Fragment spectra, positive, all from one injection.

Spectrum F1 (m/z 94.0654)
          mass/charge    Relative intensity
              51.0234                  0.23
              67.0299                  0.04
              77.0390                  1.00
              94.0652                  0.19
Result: The ion is C6H8N+. Likely class: Benzene and substituted derivatives. May be an in-source fragment. Estimated probability 1.00.
Assigned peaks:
- 51.0234 = C4H3+ (C2H5N lost)
- 77.0390 = C6H5+ (NH3 lost)
- 94.0652 = C6H8N+ (precursor)

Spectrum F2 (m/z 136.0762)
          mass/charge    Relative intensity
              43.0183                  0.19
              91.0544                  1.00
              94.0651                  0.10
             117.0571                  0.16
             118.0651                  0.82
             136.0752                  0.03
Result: The ion is C8H10NO+. Likely class: Organooxygen compounds. May be an in-source fragment. Estimated probability 1.00.
Assigned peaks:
- 43.0183 = C2H3O+ (C6H7N lost)
- 91.0544 = C7H7+ (CH3NO lost)
- 94.0651 = C6H8N+ (C2H2O lost)
- 117.0571 = C8H7N+•
- 118.0651 = C8H8N+ (H2O lost)
- 136.0752 = C8H10NO+ (precursor)

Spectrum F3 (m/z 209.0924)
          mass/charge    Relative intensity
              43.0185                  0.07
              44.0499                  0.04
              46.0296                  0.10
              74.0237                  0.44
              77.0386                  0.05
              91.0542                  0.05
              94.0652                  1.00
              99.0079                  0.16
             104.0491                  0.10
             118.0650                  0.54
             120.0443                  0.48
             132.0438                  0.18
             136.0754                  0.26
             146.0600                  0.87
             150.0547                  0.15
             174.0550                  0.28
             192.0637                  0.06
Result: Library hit: Kynurenine; C10H12N2O3; [M+H]+; c1(N)ccccc1C(=O)CC(N)C(=O)O. (Organic oxygen compounds > Organooxygen compounds).
Assigned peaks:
- 43.0185 = C2H3O+
- 44.0499 = C2H6N+
- 46.0296 = CH4NO+
- 74.0237 = C2H4NO2+
- 77.0386 = C6H5+ phenyl
- 91.0542 = C7H7+
- 94.0652 = C6H8N+
- 99.0079 = C4H3O3+
- 104.0491 = C7H6N+
- 118.0650 = C8H8N+ (C2H5NO3 lost)
- 120.0443 = C7H6NO+ (C3H7NO2 lost)
- 132.0438 = C8H6NO+ (C2H7NO2 lost)
- 136.0754 = C8H10NO+ (C2H3NO2 lost)
- 146.0600 = C9H8NO+ (CH5NO2 lost)
- 150.0547 = C8H8NO2+ (C2H5NO lost)
- 174.0550 = C10H8NO2+ (H2O + NH3 lost)

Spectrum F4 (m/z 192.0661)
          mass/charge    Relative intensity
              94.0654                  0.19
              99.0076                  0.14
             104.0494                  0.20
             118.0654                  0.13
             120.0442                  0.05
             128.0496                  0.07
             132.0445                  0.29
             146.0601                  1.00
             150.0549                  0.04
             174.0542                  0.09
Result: Likely formula C10H9NO3 ([M+H]+, ion C10H10NO3+). Estimated probability 0.86.
Assigned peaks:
- 94.0654 = C6H8N+ (C4H2O3 lost)
- 99.0076 = C4H3O3+ (C6H7N lost)
- 104.0494 = C7H6N+ (C3H4O3 lost)
- 118.0654 = C8H8N+ (C2H2O3 lost)
- 120.0442 = C7H6NO+ (C3H4O2 lost)
- 128.0496 = C9H6N+ (CH2O2 + H2O lost)
- 132.0445 = C8H6NO+ (C2H4O2 lost)
- 146.0601 = C9H8NO+ (CH2O2 lost)
- 174.0542 = C10H8NO2+ (H2O lost)

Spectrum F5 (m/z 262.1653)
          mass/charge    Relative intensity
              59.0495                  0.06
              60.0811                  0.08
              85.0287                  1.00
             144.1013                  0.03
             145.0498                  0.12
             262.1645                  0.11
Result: Lipid: CAR 5:0;O (C12H23NO5, [M+H]+).
Assigned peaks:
- 59.0495 = C3H7O+
- 60.0811 = C3H10N+
- 85.0287 = C4H5O2+
- 145.0498 = C6H9O4+
- 262.1645 = C12H24NO5+ (precursor)

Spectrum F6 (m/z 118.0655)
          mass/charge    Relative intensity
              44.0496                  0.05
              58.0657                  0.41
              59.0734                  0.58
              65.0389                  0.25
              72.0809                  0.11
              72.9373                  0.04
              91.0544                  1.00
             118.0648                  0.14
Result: The ion is C8H8N+. Likely class: Indoles and derivatives. Estimated probability 1.00.
Assigned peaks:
- 65.0389 = C5H5+ (C3H3N lost)
- 91.0544 = C7H7+ (HCN lost)
- 118.0648 = C8H8N+ (precursor)

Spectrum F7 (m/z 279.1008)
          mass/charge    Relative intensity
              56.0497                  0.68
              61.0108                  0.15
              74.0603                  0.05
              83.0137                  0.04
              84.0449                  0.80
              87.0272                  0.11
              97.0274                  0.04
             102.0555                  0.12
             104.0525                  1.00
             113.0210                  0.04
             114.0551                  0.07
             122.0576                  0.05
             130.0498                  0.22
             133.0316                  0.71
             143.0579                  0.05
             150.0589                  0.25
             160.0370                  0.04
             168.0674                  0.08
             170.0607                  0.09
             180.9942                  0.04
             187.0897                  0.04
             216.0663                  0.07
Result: C10H18N2O5S, [M+H]+: gamma-Glutamylmethionine or an isomer (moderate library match). CSCCC(NC(=O)CCC(N)C(=O)O)C(=O)O. Compound class: Carboxylic acids and derivatives.
Assigned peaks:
- 56.0497 = C3H6N+
- 61.0108 = C2H5S+
- 84.0449 = C4H6NO+
- 87.0272 = C4H7S+
- 102.0555 = C4H8NO2+
- 104.0525 = C4H10NS+
- 130.0498 = C5H8NO3+
- 133.0316 = C5H9O2S+
- 150.0589 = C5H12NO2S+

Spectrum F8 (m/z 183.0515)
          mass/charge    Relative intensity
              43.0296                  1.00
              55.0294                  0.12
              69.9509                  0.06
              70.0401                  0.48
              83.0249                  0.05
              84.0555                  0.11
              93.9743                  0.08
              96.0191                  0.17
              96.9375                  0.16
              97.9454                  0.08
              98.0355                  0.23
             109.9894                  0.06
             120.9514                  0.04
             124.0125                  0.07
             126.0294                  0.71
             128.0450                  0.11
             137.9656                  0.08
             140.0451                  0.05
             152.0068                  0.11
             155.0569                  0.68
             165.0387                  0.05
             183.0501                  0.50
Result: Neutral formula C6H6N4O3 ([M+H]+); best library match 1-methyluric acid, SMILES Cn1c(=O)[nH]c2[nH]c(=O)[nH]c2c1=O. (Imidazopyrimidines).
Assigned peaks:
- 55.0294 = C2H3N2+
- 83.0249 = C3H3N2O+
- 84.0555 = C3H6N3+ (C3HNO3 lost)
- 96.0191 = C3H2N3O+ (C3H5NO2 lost)
- 98.0355 = C3H4N3O+ (C3H3NO2 lost)
- 126.0294 = C4H4N3O2+ (C2H3NO lost)
- 128.0450 = C4H6N3O2+ (C2HNO lost)
- 140.0451 = C5H6N3O2+ (HNCO lost)
- 155.0569 = C5H7N4O2+ (CO lost)
- 183.0501 = C6H7N4O3+ (precursor)

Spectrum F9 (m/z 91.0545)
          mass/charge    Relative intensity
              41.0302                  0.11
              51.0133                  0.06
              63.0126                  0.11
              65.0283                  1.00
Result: No annotation.

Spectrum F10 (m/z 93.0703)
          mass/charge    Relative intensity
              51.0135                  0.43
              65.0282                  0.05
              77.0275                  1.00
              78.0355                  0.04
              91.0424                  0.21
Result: Unknown.

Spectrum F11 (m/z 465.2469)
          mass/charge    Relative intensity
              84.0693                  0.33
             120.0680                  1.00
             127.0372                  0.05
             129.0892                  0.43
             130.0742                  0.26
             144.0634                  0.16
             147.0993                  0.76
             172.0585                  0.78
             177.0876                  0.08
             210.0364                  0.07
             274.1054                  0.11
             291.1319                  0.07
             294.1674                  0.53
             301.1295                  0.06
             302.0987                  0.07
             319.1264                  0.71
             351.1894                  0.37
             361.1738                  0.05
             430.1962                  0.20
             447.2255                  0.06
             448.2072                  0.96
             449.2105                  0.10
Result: No annotation.

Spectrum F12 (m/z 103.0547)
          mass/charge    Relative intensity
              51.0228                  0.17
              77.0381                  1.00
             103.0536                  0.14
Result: The ion is C8H7+. Estimated probability 0.99.
Assigned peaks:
- 51.0228 = C4H3+ (C4H4 lost)
- 77.0381 = C6H5+ (C2H2 lost)
- 103.0536 = C8H7+ (precursor)

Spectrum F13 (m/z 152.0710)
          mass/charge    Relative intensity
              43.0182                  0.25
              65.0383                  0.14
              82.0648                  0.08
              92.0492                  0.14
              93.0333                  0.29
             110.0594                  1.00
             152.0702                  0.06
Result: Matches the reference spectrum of Acetaminophen. Formula C8H9NO2, ion [M+H]+, structure CC(=O)Nc1ccc(O)cc1. Ambiguous: 2-Acetamidophenol (CC(=O)Nc1ccccc1O) fits too. (Benzenoids / Phenols).
Assigned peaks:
- 43.0182 = C2H3O+
- 65.0383 = C5H5+ (C3H5NO2 lost)
- 82.0648 = C5H8N+ (C3H2O2 lost)
- 92.0492 = C6H6N+ (C2H4O2 lost)
- 93.0333 = C6H5O+ (C2H5NO lost)
- 110.0594 = C6H8NO+ (C2H2O lost)
- 152.0702 = C8H10NO2+ (precursor)

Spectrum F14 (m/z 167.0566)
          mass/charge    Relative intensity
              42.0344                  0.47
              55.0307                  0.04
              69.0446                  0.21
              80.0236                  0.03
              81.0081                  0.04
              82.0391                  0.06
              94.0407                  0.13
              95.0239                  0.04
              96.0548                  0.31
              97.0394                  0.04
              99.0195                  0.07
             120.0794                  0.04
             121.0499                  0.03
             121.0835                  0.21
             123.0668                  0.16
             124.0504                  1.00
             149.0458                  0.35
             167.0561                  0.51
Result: Likely formula C6H6N4O2 ([M+H]+, ion C6H7N4O2+). Likely class: Imidazopyrimidines. Estimated probability 0.99.
Chance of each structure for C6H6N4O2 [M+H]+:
- 3-Methylxanthine, Cn1c(=O)[nH]c(=O)c2[nH]cnc21 0.21
- 9-Methylxanthine, Cn1cnc2c(=O)[nH]c(=O)[nH]c21 0.09
- 7-methylxanthine, Cn1cnc2nc(O)nc(O)c21 0.08
- 7-methyl-3,9-dihydropurine-2,8-dione, Cn1c(=O)[nH]c2[nH]c(=O)ncc21 0.05
- other 0.57
Assigned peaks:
- 42.0344 = C2H4N+
- 69.0446 = C3H5N2+ (C3H2N2O2 lost)
- 81.0081 = C3HN2O+ (C3H6N2O lost)
- 82.0391 = C3H4N3+ (C3H3NO2 lost)
- 94.0407 = C4H4N3+ (C2H3NO2 lost)
- 95.0239 = C4H3N2O+ (C2H4N2O lost)
- 96.0548 = C4H6N3+ (C2HNO2 lost)
- 97.0394 = C4H5N2O+ (C2H2N2O lost)
- 99.0195 = C3H3N2O2+ (C3H4N2 lost)
- 123.0668 = C5H7N4+ (CO2 lost)
- 124.0504 = C5H6N3O+ (HNCO lost)
- 149.0458 = C6H5N4O+ (H2O lost)
- 167.0561 = C6H7N4O2+ (precursor)

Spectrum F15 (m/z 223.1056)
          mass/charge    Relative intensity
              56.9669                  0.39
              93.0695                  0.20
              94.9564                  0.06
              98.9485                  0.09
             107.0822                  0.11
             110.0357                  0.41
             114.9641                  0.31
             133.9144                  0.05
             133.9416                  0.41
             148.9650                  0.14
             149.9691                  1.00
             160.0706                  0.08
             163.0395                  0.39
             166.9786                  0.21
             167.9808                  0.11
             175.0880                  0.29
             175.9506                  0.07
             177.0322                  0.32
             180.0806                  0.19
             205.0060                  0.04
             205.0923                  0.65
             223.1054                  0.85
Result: Not annotated.

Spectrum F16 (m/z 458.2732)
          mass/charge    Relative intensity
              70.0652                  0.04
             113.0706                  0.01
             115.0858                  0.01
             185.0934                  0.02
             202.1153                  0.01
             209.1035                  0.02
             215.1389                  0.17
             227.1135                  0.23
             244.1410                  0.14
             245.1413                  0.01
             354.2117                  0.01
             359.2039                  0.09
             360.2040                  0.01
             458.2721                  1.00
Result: Likely formula C19H35N7O6 ([M+H]+, ion C19H36N7O6+). Likely class: Polypeptides. Estimated probability 0.98.
Chance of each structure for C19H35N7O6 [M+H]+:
- CC(C)C(NC(=O)C1CCCN1C(=O)C(CCCNC(=N)N)NC(=O)C(N)CO)C(=O)O (in silico) 0.20
- other 0.80
Assigned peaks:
- 70.0652 = C4H8N+
- 115.0858 = C5H11N2O+
- 209.1035 = C9H13N4O2+
- 215.1389 = C10H19N2O3+
- 227.1135 = C9H15N4O3+
- 244.1410 = C9H18N5O3+
- 359.2039 = C14H27N6O5+ (C5H9NO lost)
- 458.2721 = C19H36N7O6+ (precursor)

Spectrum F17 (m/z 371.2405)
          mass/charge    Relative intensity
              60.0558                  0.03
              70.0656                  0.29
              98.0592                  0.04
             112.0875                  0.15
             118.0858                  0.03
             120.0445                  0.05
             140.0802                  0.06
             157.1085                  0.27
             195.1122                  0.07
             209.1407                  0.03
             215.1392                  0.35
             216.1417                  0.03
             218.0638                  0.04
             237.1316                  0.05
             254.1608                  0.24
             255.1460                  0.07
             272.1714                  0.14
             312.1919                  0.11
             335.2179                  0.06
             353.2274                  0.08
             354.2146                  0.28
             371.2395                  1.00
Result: Likely formula C16H30N6O4 ([M+H]+, ion C16H31N6O4+). Likely class: Carboxylic acids and derivatives. Estimated probability 0.99.
Chance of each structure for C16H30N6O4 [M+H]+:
- Arg-Pro-Val, CC(C)C(NC(=O)C1CCCN1C(=O)C(N)CCCN=C(N)N)C(=O)O 0.47
- other 0.53
Assigned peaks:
- 70.0656 = C4H8N+
- 98.0592 = C5H8NO+
- 112.0875 = C5H10N3+
- 118.0858 = C5H12NO2+
- 120.0445 = C7H6NO+
- 157.1085 = C6H13N4O+
- 195.1122 = C10H15N2O2+
- 215.1392 = C10H19N2O3+
- 254.1608 = C11H20N5O2+
- 272.1714 = C11H22N5O3+ (C5H9NO lost)
- 312.1919 = C15H26N3O4+ (CH5N3 lost)
- 335.2179 = C16H27N6O2+ (2 H2O lost)
- 354.2146 = C16H28N5O4+ (NH3 lost)
- 371.2395 = C16H31N6O4+ (precursor)

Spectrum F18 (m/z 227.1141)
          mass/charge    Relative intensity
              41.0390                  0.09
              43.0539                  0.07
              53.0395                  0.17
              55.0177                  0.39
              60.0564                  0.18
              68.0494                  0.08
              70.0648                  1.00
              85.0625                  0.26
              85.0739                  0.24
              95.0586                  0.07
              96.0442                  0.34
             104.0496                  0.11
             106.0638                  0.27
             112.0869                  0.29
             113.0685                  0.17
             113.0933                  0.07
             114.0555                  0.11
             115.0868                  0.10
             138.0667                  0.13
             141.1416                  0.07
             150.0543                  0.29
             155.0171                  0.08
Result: The ion is C9H15N4O3+. May be an in-source fragment. Estimated probability 0.99.
Assigned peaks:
- 41.0390 = C3H5+
- 43.0539 = C3H7+
- 53.0395 = C4H5+
- 55.0177 = C3H3O+
- 68.0494 = C4H6N+
- 70.0648 = C4H8N+
- 96.0442 = C5H6NO+
- 104.0496 = C7H6N+
- 112.0869 = C5H10N3+
- 114.0555 = C5H8NO2+
- 115.0868 = C5H11N2O+
- 138.0667 = C6H8N3O+ (C3H7NO2 lost)
- 150.0543 = C8H8NO2+ (CH7N3O lost)

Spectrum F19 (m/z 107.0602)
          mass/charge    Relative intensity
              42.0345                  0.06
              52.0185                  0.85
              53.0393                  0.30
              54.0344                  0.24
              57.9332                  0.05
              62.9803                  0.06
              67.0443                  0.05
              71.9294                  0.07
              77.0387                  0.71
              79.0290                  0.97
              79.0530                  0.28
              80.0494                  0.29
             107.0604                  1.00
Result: Likely formula C6H6N2 ([M+H]+, ion C6H7N2+). Estimated probability 0.88.
Assigned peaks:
- 42.0345 = C2H4N+ (C4H3N lost)
- 52.0185 = C3H2N+ (C3H5N lost)
- 53.0393 = C4H5+ (C2H2N2 lost)
- 54.0344 = C3H4N+ (C3H3N lost)
- 79.0290 = C4H3N2+ (C2H4 lost)
- 80.0494 = C5H6N+ (HCN lost)
- 107.0604 = C6H7N2+ (precursor)

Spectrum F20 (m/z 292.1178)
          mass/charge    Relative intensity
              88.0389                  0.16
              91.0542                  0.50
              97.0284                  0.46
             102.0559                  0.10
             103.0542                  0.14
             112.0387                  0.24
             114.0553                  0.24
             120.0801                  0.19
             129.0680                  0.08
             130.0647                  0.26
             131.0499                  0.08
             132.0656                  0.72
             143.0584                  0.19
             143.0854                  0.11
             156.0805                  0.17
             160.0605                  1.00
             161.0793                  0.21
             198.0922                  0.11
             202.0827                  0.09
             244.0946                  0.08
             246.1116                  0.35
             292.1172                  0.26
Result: Level 4: C15H17NO5 | [M+H]+.
Assigned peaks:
- 88.0389 = C3H6NO2+
- 91.0542 = C7H7+
- 97.0284 = C5H5O2+
- 103.0542 = C8H7+
- 112.0387 = C5H6NO2+
- 114.0553 = C5H8NO2+
- 120.0801 = C8H10N+
- 130.0647 = C9H8N+
- 131.0499 = C9H7O+
- 132.0656 = C5H10NO3+
- 143.0854 = C11H11+
- 156.0805 = C11H10N+
- 160.0605 = C6H10NO4+
- 246.1116 = C14H16NO3+ (CH2O2 lost)
- 292.1172 = C15H18NO5+ (precursor)

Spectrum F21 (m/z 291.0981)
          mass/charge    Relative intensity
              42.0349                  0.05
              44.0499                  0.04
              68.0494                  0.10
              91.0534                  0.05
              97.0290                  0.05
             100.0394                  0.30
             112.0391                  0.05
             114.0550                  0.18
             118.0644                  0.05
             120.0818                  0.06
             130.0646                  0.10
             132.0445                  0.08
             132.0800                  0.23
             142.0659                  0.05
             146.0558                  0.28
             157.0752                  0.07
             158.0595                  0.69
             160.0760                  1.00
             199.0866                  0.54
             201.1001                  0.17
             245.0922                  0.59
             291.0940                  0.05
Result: Likely formula C14H14N2O5 ([M+H]+, ion C14H15N2O5+). Estimated probability 0.95.
Assigned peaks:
- 44.0499 = C2H6N+
- 68.0494 = C4H6N+
- 91.0534 = C7H7+
- 97.0290 = C5H5O2+
- 100.0394 = C4H6NO2+
- 112.0391 = C5H6NO2+
- 114.0550 = C5H8NO2+
- 118.0644 = C8H8N+
- 130.0646 = C9H8N+
- 132.0445 = C8H6NO+
- 132.0800 = C9H10N+
- 142.0659 = C10H8N+
- 157.0752 = C10H9N2+
- 158.0595 = C10H8NO+
- 160.0760 = C10H10NO+
- 199.0866 = C12H11N2O+ (C2H4O4 lost)
- 245.0922 = C13H13N2O3+ (CH2O2 lost)
- 291.0940 = C14H15N2O5+ (precursor)

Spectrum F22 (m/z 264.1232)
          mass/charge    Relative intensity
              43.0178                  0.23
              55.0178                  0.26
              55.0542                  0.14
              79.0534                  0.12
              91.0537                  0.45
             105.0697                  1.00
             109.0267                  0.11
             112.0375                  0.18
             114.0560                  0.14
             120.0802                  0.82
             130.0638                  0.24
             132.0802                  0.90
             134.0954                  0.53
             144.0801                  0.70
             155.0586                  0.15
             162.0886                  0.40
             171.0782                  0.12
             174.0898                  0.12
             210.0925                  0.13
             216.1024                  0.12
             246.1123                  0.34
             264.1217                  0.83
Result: The ion is C14H18NO4+. Estimated probability 0.99.
Assigned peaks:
- 43.0178 = C2H3O+
- 55.0178 = C3H3O+
- 55.0542 = C4H7+
- 79.0534 = C6H7+
- 91.0537 = C7H7+
- 105.0697 = C8H9+
- 120.0802 = C8H10N+
- 132.0802 = C9H10N+
- 134.0954 = C9H12N+
- 144.0801 = C10H10N+
- 216.1024 = C13H14NO2+ (CH4O2 lost)
- 246.1123 = C14H16NO3+ (H2O lost)
- 264.1217 = C14H18NO4+ (precursor)

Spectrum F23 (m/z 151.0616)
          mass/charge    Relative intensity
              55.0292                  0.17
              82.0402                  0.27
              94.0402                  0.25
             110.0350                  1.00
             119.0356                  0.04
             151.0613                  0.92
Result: The ion is C6H7N4O+. Likely class: Imidazopyrimidines. Estimated probability 1.00.
Assigned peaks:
- 55.0292 = C2H3N2+ (C4H4N2O lost)
- 82.0402 = C3H4N3+ (C3H3NO lost)
- 94.0402 = C4H4N3+ (C2H3NO lost)
- 110.0350 = C4H4N3O+ (C2H3N lost)
- 151.0613 = C6H7N4O+ (precursor)

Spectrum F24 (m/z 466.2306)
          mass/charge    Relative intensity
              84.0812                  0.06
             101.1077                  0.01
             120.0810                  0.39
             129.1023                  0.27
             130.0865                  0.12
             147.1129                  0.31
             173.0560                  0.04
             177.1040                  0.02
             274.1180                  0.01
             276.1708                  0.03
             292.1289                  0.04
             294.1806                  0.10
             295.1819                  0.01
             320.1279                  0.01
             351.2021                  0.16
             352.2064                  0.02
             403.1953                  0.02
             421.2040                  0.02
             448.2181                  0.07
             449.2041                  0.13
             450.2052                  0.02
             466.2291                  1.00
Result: Likely formula C21H31N5O7 ([M+H]+, ion C21H32N5O7+). Estimated probability 1.00.
Chance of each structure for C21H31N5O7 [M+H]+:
- NCCCCC(NC(=O)C(Cc1ccccc1)NC(=O)CNC(=O)C(N)CC(=O)O)C(=O)O (in silico) 0.22
- other 0.78
Assigned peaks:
- 84.0812 = C5H10N+
- 120.0810 = C8H10N+
- 129.1023 = C6H13N2O+
- 130.0865 = C6H12NO2+
- 147.1129 = C6H15N2O2+
- 173.0560 = C6H9N2O4+
- 276.1708 = C15H22N3O2+
- 292.1289 = C14H18N3O4+
- 294.1806 = C15H24N3O3+
- 351.2021 = C17H27N4O4+
- 448.2181 = C21H30N5O6+ (H2O lost)
- 449.2041 = C21H29N4O7+ (NH3 lost)
- 466.2291 = C21H32N5O7+ (precursor)

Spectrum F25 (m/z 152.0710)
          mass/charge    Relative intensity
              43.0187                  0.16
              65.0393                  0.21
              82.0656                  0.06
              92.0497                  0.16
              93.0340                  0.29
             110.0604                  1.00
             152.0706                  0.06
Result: [M+H]+ of Acetaminophen (C8H9NO2); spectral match. c1cc(O)ccc1NC(C)=O The isomer 2-Acetamidophenol (CC(=O)Nc1ccccc1O) fits about as well. (Benzenoids / Phenols).
Assigned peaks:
- 43.0187 = C2H3O+
- 65.0393 = C5H5+ (C3H5NO2 lost)
- 82.0656 = C5H8N+ (C3H2O2 lost)
- 92.0497 = C6H6N+ (C2H4O2 lost)
- 93.0340 = C6H5O+ (C2H5NO lost)
- 110.0604 = C6H8NO+ (C2H2O lost)
- 152.0706 = C8H10NO2+ (precursor)

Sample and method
Sample origin: Homo sapiens
Acquired on: 6545 Q-TOF LC/MS
Dose: 15 uL injection
Study: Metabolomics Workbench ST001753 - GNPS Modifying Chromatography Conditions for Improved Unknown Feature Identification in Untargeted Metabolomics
Keywords: GNPS
